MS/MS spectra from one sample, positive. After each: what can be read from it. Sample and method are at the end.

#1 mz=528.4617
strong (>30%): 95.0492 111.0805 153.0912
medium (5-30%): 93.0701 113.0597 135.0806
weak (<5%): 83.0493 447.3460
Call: Precursor ion composition C31H62NO5+; no structure assigned. It comes off at 6.7 min.
Peak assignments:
153.0912 C9H13O2+
113.0597 C6H9O2+
111.0805 C7H11O+
95.0492 C6H7O+
93.0701 C7H9+

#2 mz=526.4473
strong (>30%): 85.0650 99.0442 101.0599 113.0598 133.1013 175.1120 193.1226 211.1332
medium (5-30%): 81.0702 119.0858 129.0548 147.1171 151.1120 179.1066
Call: Level 4: C31H60NO5+. It comes off at 6.4 min.
Peak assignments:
211.1332 C12H19O3+
193.1226 C12H17O2+
179.1066 C11H15O2+
175.1120 C12H15O+
151.1120 C10H15O+
147.1171 C11H15+
129.0548 C6H9O3+
119.0858 C9H11+
113.0598 C6H9O2+
101.0599 C5H9O2+
99.0442 C5H7O2+
85.0650 C5H9O+
81.0702 C6H9+

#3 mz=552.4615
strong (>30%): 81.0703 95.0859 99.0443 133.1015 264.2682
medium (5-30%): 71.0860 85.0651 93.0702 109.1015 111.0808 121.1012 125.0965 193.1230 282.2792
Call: Level 4: C33H62NO5+. It comes off at 6.4 min.
Peak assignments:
282.2792 C18H36NO+
264.2682 C18H34N+
193.1230 C12H17O2+
111.0808 C7H11O+
109.1015 C8H13+
99.0443 C5H7O2+
95.0859 C7H11+
93.0702 C7H9+
85.0651 C5H9O+
81.0703 C6H9+
71.0860 C5H11+

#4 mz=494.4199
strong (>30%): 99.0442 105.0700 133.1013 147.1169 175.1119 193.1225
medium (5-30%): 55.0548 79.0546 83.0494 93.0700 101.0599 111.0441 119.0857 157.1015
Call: Ion formula probably C30H56NO4+. It comes off at 6.5 min.
Peak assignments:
193.1225 C12H17O2+
175.1119 C12H15O+
157.1015 C12H13+
147.1169 C11H15+
119.0857 C9H11+
111.0441 C6H7O2+
105.0700 C8H9+
101.0599 C5H9O2+
99.0442 C5H7O2+
93.0700 C7H9+
83.0494 C5H7O+
79.0546 C6H7+
55.0548 C4H7+

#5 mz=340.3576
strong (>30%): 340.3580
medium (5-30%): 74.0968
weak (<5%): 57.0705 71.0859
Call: Ion C22H46NO+, likely [M+H]+ of C22H45NO; structure open. Likely class: Fatty Acyls. It comes off at 6.5 min.
Possible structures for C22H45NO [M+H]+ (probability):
N,N-diethyloctadecanamide, CCCCCCCCCCCCCCCCCC(=O)N(CC)CC 0.49
not listed 0.51
Peak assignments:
340.3580 C22H46NO+ (precursor)
74.0968 C4H12N+
71.0859 C5H11+
57.0705 C4H9+

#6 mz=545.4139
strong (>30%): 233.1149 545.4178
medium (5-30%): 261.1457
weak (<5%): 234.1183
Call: Unknown. It comes off at 6.6 min.

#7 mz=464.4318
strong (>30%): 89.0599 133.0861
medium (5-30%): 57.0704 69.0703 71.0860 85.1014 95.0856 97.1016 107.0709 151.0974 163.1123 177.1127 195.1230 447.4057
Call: Ion C26H58NO5+, likely [M+NH4]+ of C26H54O5; structure open. It comes off at 6.3 min.
Possible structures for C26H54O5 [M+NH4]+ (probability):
2-[2-[2-(2-octadecoxyethoxy)ethoxy]ethoxy]ethanol, CCCCCCCCCCCCCCCCCCOCCOCCOCCOCCO 0.46
not listed 0.54
Peak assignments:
447.4057 C26H55O5+
195.1230 C8H19O5+
163.1123 C11H15O+
151.0974 C6H15O4+
107.0709 C4H11O3+
97.1016 C7H13+
95.0856 C7H11+
85.1014 C6H13+
71.0860 C5H11+
69.0703 C5H9+
57.0704 C4H9+

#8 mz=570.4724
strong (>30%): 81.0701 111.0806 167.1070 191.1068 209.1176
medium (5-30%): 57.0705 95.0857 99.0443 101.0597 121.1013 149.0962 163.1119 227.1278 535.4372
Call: Ion formula probably C33H64NO6+. Another ion of the same compound would help confirm this. It comes off at 6.6 min.
Peak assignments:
535.4372 C33H59O5+
227.1278 C12H19O4+
209.1176 C12H17O3+
191.1068 C12H15O2+
167.1070 C10H15O2+
163.1119 C11H15O+
149.0962 C10H13O+
111.0806 C7H11O+
101.0597 C5H9O2+
99.0443 C5H7O2+
95.0857 C7H11+
81.0701 C6H9+
57.0705 C4H9+

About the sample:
Sample origin: Homo sapiens
Mass spectrometer: Q Exactive
Sample: clinical group: healthy; extract: ethanol-water (9:1); method: C18 positive ESI, Q Exactive; material: nasal cavity
Title: Amerindians UrbanizationGradient
MassIVE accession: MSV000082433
